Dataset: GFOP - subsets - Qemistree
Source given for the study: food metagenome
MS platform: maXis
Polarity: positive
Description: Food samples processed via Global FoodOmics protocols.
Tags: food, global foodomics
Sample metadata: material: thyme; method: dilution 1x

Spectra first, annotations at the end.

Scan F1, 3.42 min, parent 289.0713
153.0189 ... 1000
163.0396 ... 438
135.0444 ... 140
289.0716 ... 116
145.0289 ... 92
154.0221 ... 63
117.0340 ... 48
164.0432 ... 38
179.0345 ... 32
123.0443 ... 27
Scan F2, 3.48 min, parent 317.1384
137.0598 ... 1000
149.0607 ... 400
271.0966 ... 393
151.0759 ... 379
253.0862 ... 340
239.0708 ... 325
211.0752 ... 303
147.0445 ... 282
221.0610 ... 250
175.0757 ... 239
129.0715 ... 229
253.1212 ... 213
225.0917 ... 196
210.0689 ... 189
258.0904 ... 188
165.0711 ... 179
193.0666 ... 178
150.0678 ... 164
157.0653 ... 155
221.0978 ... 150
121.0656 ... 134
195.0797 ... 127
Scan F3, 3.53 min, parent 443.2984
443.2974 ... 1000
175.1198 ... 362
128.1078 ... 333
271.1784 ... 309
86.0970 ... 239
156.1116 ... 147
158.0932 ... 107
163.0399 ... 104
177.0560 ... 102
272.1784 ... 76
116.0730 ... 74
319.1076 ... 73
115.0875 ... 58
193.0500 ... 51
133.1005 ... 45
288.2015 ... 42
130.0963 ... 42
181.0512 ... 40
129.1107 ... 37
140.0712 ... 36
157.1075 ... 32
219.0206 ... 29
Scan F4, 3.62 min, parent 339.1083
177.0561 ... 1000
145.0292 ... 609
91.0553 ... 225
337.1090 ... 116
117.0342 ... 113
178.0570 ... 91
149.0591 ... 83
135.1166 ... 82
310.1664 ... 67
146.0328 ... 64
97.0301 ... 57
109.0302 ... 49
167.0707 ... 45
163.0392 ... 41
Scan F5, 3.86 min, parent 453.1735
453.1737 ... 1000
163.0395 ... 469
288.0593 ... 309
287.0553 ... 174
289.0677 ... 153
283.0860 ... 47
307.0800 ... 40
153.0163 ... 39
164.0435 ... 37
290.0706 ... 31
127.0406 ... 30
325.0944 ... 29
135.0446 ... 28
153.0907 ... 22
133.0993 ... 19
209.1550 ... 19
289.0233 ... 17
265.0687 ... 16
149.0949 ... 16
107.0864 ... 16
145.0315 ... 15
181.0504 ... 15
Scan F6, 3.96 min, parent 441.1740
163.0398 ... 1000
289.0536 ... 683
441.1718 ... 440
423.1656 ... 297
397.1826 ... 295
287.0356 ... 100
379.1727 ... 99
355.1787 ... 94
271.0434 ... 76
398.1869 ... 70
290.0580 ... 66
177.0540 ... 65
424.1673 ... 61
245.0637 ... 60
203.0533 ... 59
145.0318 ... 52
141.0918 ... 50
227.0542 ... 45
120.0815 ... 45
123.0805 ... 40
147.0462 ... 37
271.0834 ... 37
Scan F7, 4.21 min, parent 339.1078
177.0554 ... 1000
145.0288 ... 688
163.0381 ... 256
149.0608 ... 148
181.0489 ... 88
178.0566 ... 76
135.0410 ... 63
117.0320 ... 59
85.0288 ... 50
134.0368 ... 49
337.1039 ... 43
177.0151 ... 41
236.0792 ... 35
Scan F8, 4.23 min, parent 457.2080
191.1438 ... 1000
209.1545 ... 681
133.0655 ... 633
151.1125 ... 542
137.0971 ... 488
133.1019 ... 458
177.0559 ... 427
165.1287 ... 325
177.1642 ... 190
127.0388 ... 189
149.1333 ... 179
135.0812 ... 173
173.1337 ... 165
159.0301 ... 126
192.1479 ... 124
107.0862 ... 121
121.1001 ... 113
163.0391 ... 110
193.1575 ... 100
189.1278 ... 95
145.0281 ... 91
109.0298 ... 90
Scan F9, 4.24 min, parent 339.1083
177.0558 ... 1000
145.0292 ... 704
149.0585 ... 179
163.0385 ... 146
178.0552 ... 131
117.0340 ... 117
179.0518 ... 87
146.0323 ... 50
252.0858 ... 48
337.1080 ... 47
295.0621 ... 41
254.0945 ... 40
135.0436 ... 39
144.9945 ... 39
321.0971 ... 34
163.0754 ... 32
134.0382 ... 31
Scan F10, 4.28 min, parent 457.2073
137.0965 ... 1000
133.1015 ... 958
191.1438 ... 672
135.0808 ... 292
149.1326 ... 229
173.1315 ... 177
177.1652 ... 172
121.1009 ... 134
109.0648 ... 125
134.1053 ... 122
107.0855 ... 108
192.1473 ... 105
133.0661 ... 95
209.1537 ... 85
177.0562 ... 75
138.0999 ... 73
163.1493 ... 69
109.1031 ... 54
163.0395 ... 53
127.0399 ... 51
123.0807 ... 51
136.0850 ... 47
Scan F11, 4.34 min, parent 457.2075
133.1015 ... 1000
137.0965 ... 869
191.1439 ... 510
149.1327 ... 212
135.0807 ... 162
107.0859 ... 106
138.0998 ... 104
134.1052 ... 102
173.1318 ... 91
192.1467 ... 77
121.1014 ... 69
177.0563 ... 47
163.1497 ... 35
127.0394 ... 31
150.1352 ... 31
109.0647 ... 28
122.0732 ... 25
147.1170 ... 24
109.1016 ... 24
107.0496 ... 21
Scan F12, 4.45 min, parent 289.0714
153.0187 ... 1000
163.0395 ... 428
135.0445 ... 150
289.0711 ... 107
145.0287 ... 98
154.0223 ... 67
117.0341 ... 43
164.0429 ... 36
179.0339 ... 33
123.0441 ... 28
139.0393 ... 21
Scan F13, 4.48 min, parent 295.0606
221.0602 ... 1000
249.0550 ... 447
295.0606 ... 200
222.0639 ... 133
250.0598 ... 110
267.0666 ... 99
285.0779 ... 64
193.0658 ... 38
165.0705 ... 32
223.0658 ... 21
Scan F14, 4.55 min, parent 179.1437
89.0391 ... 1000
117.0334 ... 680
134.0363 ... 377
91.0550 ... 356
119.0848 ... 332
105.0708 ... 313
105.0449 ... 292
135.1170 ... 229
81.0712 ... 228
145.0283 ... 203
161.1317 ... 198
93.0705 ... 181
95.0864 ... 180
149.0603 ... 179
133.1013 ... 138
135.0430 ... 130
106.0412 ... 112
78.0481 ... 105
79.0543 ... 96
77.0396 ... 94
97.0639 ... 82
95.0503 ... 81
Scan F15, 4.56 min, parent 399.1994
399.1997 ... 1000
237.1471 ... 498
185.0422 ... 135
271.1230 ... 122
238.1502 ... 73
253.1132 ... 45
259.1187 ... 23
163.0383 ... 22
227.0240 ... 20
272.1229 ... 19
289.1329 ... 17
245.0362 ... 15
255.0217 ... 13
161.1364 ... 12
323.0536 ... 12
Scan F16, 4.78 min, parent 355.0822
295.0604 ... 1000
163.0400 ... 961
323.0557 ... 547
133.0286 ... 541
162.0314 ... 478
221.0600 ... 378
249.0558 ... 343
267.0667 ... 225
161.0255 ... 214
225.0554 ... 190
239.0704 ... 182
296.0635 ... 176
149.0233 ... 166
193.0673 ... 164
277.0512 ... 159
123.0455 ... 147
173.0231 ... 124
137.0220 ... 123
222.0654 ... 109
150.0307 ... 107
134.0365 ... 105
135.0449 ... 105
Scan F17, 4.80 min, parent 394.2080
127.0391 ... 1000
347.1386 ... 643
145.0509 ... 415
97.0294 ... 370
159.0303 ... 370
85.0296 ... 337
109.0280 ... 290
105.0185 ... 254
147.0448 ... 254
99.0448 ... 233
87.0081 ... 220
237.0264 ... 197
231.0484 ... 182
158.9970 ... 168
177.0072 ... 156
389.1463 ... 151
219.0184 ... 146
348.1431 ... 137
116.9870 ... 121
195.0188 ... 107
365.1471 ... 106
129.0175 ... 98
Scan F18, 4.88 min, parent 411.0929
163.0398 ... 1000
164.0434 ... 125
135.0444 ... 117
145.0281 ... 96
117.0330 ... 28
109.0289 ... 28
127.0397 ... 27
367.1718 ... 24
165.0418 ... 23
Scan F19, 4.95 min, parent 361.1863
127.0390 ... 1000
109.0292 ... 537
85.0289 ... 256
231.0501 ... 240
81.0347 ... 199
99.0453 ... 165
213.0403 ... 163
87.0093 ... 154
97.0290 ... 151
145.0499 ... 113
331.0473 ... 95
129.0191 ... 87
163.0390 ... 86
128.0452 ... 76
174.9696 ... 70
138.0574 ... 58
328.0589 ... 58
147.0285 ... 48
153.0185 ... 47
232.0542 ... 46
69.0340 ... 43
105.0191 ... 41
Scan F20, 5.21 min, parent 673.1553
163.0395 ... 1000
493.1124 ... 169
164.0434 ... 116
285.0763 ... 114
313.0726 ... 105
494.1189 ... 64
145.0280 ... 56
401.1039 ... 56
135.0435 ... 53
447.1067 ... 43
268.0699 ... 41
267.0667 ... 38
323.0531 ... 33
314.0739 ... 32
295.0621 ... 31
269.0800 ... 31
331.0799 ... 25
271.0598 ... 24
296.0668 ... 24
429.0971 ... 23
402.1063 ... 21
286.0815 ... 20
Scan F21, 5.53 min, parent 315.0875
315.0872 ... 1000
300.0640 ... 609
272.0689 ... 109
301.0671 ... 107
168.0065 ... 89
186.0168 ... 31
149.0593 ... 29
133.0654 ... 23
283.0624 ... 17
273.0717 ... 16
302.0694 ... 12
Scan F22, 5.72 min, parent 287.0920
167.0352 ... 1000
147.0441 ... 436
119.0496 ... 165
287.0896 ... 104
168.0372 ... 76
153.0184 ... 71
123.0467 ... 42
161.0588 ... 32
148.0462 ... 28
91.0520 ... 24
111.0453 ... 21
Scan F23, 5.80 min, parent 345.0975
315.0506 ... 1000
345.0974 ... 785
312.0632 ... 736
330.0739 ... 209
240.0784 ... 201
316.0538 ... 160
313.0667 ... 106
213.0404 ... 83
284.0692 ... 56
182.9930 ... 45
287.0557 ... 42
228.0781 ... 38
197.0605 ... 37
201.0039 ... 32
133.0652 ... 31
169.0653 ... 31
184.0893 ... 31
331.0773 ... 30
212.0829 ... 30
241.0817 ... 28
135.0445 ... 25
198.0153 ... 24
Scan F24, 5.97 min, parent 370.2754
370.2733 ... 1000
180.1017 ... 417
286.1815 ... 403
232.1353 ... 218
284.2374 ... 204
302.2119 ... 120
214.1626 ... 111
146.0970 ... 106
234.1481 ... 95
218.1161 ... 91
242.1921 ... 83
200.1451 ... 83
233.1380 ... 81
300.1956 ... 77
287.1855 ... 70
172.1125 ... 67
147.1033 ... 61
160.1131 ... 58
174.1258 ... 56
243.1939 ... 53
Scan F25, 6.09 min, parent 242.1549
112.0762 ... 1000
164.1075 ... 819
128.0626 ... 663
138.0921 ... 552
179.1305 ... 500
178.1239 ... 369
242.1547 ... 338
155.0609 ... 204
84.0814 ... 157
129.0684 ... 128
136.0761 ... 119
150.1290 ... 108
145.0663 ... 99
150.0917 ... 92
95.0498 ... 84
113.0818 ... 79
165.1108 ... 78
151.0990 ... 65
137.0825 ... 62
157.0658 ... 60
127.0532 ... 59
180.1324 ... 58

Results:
F1 (289.0713): [M+H]+ of Eriodictyol (C15H12O6); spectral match. O=C1CC(c2ccc(O)c(O)c2)Oc2cc(O)cc(O)c21 Alternative with the same formula: O=C1c2cc(O)cc(O)c2OCC1c1ccc(O)c(O)c1.
Peak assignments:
m/z 117.0340 C8H5O+
m/z 123.0443 C7H7O2+
m/z 135.0444 C8H7O2+
m/z 145.0289 C9H5O2+
m/z 153.0189 C7H5O4+
m/z 163.0396 C9H7O3+
m/z 179.0345 C9H7O4+
m/z 289.0716 C15H13O6+ precursor
F2 (317.1384): Likely formula C18H20O5 ([M+H]+, ion C18H21O5+).
Peak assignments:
m/z 121.0656 C8H9O+
m/z 137.0598 C8H9O2+
m/z 147.0445 C9H7O2+
m/z 149.0607 C9H9O2+
m/z 150.0678 C9H10O2+•
m/z 151.0759 C9H11O2+
m/z 157.0653 C11H9O+
m/z 165.0711 C13H9+
m/z 175.0757 C11H11O2+
m/z 210.0689 C14H10O2+•
m/z 211.0752 C14H11O2+
m/z 221.0610 C15H9O2+ loss of C3H12O3
m/z 221.0978 C16H13O+ loss of C2H8O4
m/z 225.0917 C15H13O2+ loss of C3H8O3
m/z 239.0708 C15H11O3+ loss of C3H10O2
m/z 253.0862 C16H13O3+ loss of C2H8O2
m/z 258.0904 C15H14O4+•
m/z 271.0966 C16H15O4+ loss of C2H6O
F3 (443.2984): Likely formula C20H38N6O5 ([M+H]+, ion C20H39N6O5+).
Peak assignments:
m/z 86.0970 C5H12N+
m/z 115.0875 C5H11N2O+
m/z 128.1078 C7H14NO+
m/z 140.0712 C7H10NO2+
m/z 158.0932 C6H12N3O2+
m/z 163.0399 C9H7O3+
m/z 175.1198 C6H15N4O2+
m/z 177.0560 C10H9O3+
m/z 193.0500 C10H9O4+
m/z 271.1784 C12H23N4O3+
m/z 443.2974 C20H39N6O5+ precursor
Possible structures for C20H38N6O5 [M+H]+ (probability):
0.19 Leupeptin acid, CC(=O)NC(CC(C)C)C(=O)NC(CC(C)C)C(=O)NC(CCCN=C(N)N)C(=O)O
0.07 CCC(C)C(NC(C)=O)C(=O)NC(CC(C)C)C(=O)NC(CCCN=C(N)N)C(=O)O (in silico)
0.74 something else
F4 (339.1083): Ion formula C16H19O8+; adduct and structure open. Class: Cinnamic acids and derivatives.
Peak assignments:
m/z 91.0553 C7H7+
m/z 117.0342 C8H5O+
m/z 135.1166 C10H15+
m/z 145.0292 C9H5O2+
m/z 163.0392 C9H7O3+
m/z 167.0707 C9H11O3+
m/z 177.0561 C10H9O3+
F5 (453.1735): No annotation.
F6 (441.1740): Likely formula C19H30O10 ([M+Na]+, ion C19H30NaO10+).
Peak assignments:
m/z 123.0805 C8H11O+
m/z 141.0918 C8H13O2+
m/z 163.0398 C9H7O3+
m/z 177.0540 C8H10NaO3+
m/z 203.0533 C6H12NaO6+
m/z 227.0542 C8H12NaO6+
m/z 245.0637 C8H14NaO7+
m/z 271.0434 C9H12NaO8+
m/z 289.0536 C9H14NaO9+
m/z 355.1787 C18H27O7+ loss of CH3NaO3
m/z 379.1727 C18H28NaO7+ loss of CH2O3
m/z 397.1826 C18H30NaO8+ loss of CO2
m/z 423.1656 C19H28NaO9+ loss of H2O
m/z 441.1718 C19H30NaO10+ precursor
Possible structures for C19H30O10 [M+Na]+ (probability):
0.17 CC(C)C1=CC(OC2OC(COC(=O)CC(=O)O)C(O)C(O)C2O)C(C)(O)CC1
0.05 C=CC(C)(O)CCC=C(C)COC1OC(COC(=O)CC(=O)O)C(O)C(O)C1O (in silico)
0.78 something else
F7 (339.1078): Ion formula C16H19O8+; adduct and structure open.
Peak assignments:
m/z 85.0288 C4H5O2+
m/z 145.0288 C9H5O2+
m/z 149.0608 C9H9O2+
m/z 177.0554 C10H9O3+
F8 (457.2080): Ion formula C22H33O10+; adduct and structure open. Estimated probability 1.00.
Peak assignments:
m/z 107.0862 C8H11+
m/z 109.0298 C6H5O2+
m/z 127.0388 C6H7O3+
m/z 133.0655 C9H9O+
m/z 133.1019 C10H13+
m/z 135.0812 C9H11O+
m/z 137.0971 C9H13O+
m/z 145.0281 C9H5O2+
m/z 149.1333 C11H17+
m/z 151.1125 C10H15O+
m/z 159.0301 C6H7O5+
m/z 163.0391 C9H7O3+
m/z 165.1287 C11H17O+
m/z 173.1337 C13H17+
m/z 177.0559 C10H9O3+
m/z 177.1642 C13H21+
m/z 189.1278 C13H17O+
m/z 191.1438 C13H19O+
m/z 209.1545 C13H21O2+
F9 (339.1083): Ion formula C16H19O8+; adduct and structure open. Estimated probability 1.00.
Peak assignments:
m/z 117.0340 C8H5O+
m/z 145.0292 C9H5O2+
m/z 177.0558 C10H9O3+
F10 (457.2073): Ion formula C22H33O10+; adduct and structure open. Estimated probability 0.98.
Peak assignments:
m/z 107.0855 C8H11+
m/z 109.0648 C7H9O+
m/z 121.1009 C9H13+
m/z 123.0807 C8H11O+
m/z 127.0399 C6H7O3+
m/z 133.0661 C9H9O+
m/z 133.1015 C10H13+
m/z 135.0808 C9H11O+
m/z 137.0965 C9H13O+
m/z 149.1326 C11H17+
m/z 163.0395 C9H7O3+
m/z 163.1493 C12H19+
m/z 177.0562 C10H9O3+
m/z 177.1652 C13H21+
m/z 191.1438 C13H19O+
m/z 209.1537 C13H21O2+
F11 (457.2075): Ion formula C22H33O10+; adduct and structure open. Class: Fatty Acyls.
Peak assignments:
m/z 107.0859 C8H11+
m/z 121.1014 C9H13+
m/z 133.1015 C10H13+
m/z 135.0807 C9H11O+
m/z 137.0965 C9H13O+
m/z 149.1327 C11H17+
m/z 177.0563 C10H9O3+
m/z 191.1439 C13H19O+
F12 (289.0714): [M+H]+ of Eriodictyol (C15H12O6); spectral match. O=C1CC(c2ccc(O)c(O)c2)Oc2cc(O)cc(O)c21 The isomer O=C1c2cc(O)cc(O)c2OCC1c1ccc(O)c(O)c1 fits about as well.
Peak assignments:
m/z 117.0341 C8H5O+
m/z 123.0441 C7H7O2+
m/z 135.0445 C8H7O2+
m/z 139.0393 C7H7O3+
m/z 145.0287 C9H5O2+
m/z 153.0187 C7H5O4+
m/z 163.0395 C9H7O3+
m/z 179.0339 C9H7O4+
m/z 289.0711 C15H13O6+ precursor
F13 (295.0606): Ion formula C17H11O5+; adduct and structure open. Estimated probability 1.00.
Peak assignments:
m/z 221.0602 C15H9O2+ loss of C2H2O3
m/z 249.0550 C16H9O3+ loss of CH2O2
m/z 267.0666 C16H11O4+ loss of CO
m/z 295.0606 C17H11O5+ precursor
F14 (179.1437): Ion formula C12H19O+; adduct and structure open. Estimated probability 0.98.
Peak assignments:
m/z 77.0396 C6H5+
m/z 79.0543 C6H7+
m/z 81.0712 C6H9+ loss of C6H10O
m/z 89.0391 C7H5+ loss of C5H14O
m/z 91.0550 C7H7+ loss of C5H12O
m/z 93.0705 C7H9+ loss of C5H10O
m/z 95.0503 C6H7O+ loss of C6H12
m/z 95.0864 C7H11+ loss of C5H8O
m/z 105.0708 C8H9+ loss of C4H10O
m/z 133.1013 C10H13+ loss of C2H6O
m/z 135.1170 C10H15+ loss of C2H4O
Possible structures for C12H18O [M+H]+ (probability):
0.15 7-Methyl-octahydro-1,4-methano-naphthalen-6-one, CC1CC2C3CCC(C3)C2CC1=O
0.07 3,8-dimethyl-2,3,3a,4,6,7-hexahydro-1H-azulen-5-one, CC1=C2CCC(C)C2CC(=O)CC1
0.06 6-pentylbicyclo[3.2.0]hept-6-en-2-one, CCCCCC1=CC2C(=O)CCC12
0.72 something else
F15 (399.1994): Likely formula C18H32O8 ([M+Na]+, ion C18H32NaO8+).
Peak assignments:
m/z 185.0422 C6H10NaO5+
m/z 237.1471 C12H22NaO3+
m/z 259.1187 C12H19O6+
m/z 399.1997 C18H32NaO8+ precursor
F16 (355.0822): Likely formula C19H14O7 ([M+H]+, ion C19H15O7+).
Peak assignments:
m/z 123.0455 C7H7O2+
m/z 133.0286 C8H5O2+
m/z 134.0365 C8H6O2+•
m/z 135.0449 C8H7O2+
m/z 149.0233 C8H5O3+
m/z 162.0314 C9H6O3+•
m/z 163.0400 C9H7O3+
m/z 221.0600 C15H9O2+
m/z 225.0554 C14H9O3+
m/z 239.0704 C15H11O3+
m/z 249.0558 C16H9O3+
m/z 267.0667 C16H11O4+ loss of C3H4O3
m/z 277.0512 C17H9O4+ loss of C2H6O3
m/z 295.0604 C17H11O5+ loss of C2H4O2
m/z 323.0557 C18H11O6+ loss of CH4O
F17 (394.2080): Likely formula C17H28O9 ([M+NH4]+, ion C17H32NO9+). Estimated probability 0.96.
Peak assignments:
m/z 85.0296 C4H5O2+
m/z 87.0081 C3H3O3+
m/z 97.0294 C5H5O2+
m/z 99.0448 C5H7O2+
m/z 105.0185 C3H5O4+
m/z 109.0280 C6H5O2+
m/z 127.0391 C6H7O3+
m/z 145.0509 C6H9O4+
m/z 147.0448 C9H7O2+
m/z 159.0303 C6H7O5+
m/z 237.0264 C7H9O9+
F18 (411.0929): Ion formula C18H19O11+; adduct and structure open.
Peak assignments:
m/z 135.0444 C8H7O2+
m/z 145.0281 C9H5O2+
m/z 163.0398 C9H7O3+
F19 (361.1863): Ion formula C17H29O8+; adduct and structure open. Estimated probability 0.99.
Peak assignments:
m/z 69.0340 C4H5O+
m/z 81.0347 C5H5O+
m/z 85.0289 C4H5O2+
m/z 97.0290 C5H5O2+
m/z 99.0453 C5H7O2+
m/z 105.0191 C3H5O4+
m/z 109.0292 C6H5O2+
m/z 127.0390 C6H7O3+
m/z 129.0191 C5H5O4+
m/z 145.0499 C6H9O4+
m/z 147.0285 C5H7O5+
m/z 153.0185 C7H5O4+
m/z 163.0390 C9H7O3+
m/z 231.0501 C9H11O7+
F20 (673.1553): Likely formula C35H28O14 ([M+H]+, ion C35H29O14+). Estimated probability 0.92.
Peak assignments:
m/z 145.0280 C9H5O2+
m/z 163.0395 C9H7O3+
m/z 285.0763 C16H13O5+
m/z 313.0726 C17H13O6+
m/z 401.1039 C24H17O6+
m/z 447.1067 C25H19O8+
m/z 493.1124 C26H21O10+
Possible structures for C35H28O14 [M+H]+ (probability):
0.11 O=C(C=Cc1ccc(O)c(O)c1)OC(Cc1ccc(O)c2c1C(C(=O)OC=Cc1ccc(O)c(O)c1)C(c1ccc(O)c(O)c1)O2)C(=O)O (in silico)
0.89 something else
F21 (315.0875): [M+H]+ of C17H14O6: Pectolinarigenin, COc1ccc(-c2cc(=O)c3c(O)c(OC)c(O)cc3o2)cc1, or an isomer much like it. Estimated probability 0.94.
Peak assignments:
m/z 149.0593 C9H9O2+
m/z 168.0065 C7H4O5+•
m/z 272.0689 C15H12O5+•
m/z 300.0640 C16H12O6+•
m/z 315.0872 C17H15O6+ precursor
Possible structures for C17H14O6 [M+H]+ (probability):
0.47 Pectolinarigenin, COc1ccc(-c2cc(=O)c3c(O)c(OC)c(O)cc3o2)cc1
0.07 ladanein, COc1ccc(-c2cc(=O)c3c(O)c(O)c(OC)cc3o2)cc1
0.46 something else
F22 (287.0920): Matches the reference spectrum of Sakuranetin. Formula C16H14O5, ion [M+H]+, structure COc1cc(O)c2c(c1)OC(c1ccc(O)cc1)CC2=O.
Peak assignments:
m/z 111.0453 C6H7O2+
m/z 119.0496 C8H7O+
m/z 147.0441 C9H7O2+
m/z 167.0352 C8H7O4+
m/z 287.0896 C16H15O5+ precursor
F23 (345.0975): Level 3: C18H16O7 | [M+H]+ | Nevadensin or isomer | c12oc(-c3ccc(OC)cc3)cc(=O)c1c(O)c(OC)c(O)c2OC.
Peak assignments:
m/z 133.0652 C9H9O+
m/z 135.0445 C8H7O2+
m/z 197.0605 C13H9O2+
m/z 201.0039 C7H5O7+
m/z 213.0404 C9H9O6+
m/z 287.0557 C15H11O6+ loss of C3H6O
m/z 312.0632 C17H12O6+•
m/z 315.0506 C16H11O7+ loss of C2H6
m/z 330.0739 C17H14O7+•
m/z 345.0974 C18H17O7+ precursor
F24 (370.2754): Ion formula C24H36NO2+; adduct and structure open.
Peak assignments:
m/z 146.0970 C10H12N+
m/z 160.1131 C11H14N+
m/z 172.1125 C12H14N+
m/z 180.1017 C10H14NO2+
m/z 200.1451 C14H18N+
m/z 232.1353 C14H18NO2+
m/z 242.1921 C17H24N+
m/z 284.2374 C20H30N+ loss of C4H6O2
m/z 286.1815 C18H24NO2+ loss of C6H12
m/z 300.1956 C19H26NO2+ loss of C5H10
m/z 302.2119 C19H28NO2+ loss of C5H8
m/z 370.2733 C24H36NO2+ precursor
F25 (242.1549): Ion formula C16H20NO+; adduct and structure open. Class: Piperidines.
Peak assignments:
m/z 84.0814 C5H10N+
m/z 95.0498 C6H7O+
m/z 112.0762 C6H10NO+
m/z 128.0626 C10H8+•
m/z 136.0761 C8H10NO+
m/z 138.0921 C8H12NO+
m/z 145.0663 C10H9O+ loss of C6H11N
m/z 150.0917 C9H12NO+ loss of C7H8
m/z 150.1290 C10H16N+ loss of C6H4O
m/z 164.1075 C10H14NO+ loss of C6H6
m/z 178.1239 C11H16NO+ loss of C5H4
m/z 179.1305 C11H17NO+•
m/z 242.1547 C16H20NO+ precursor
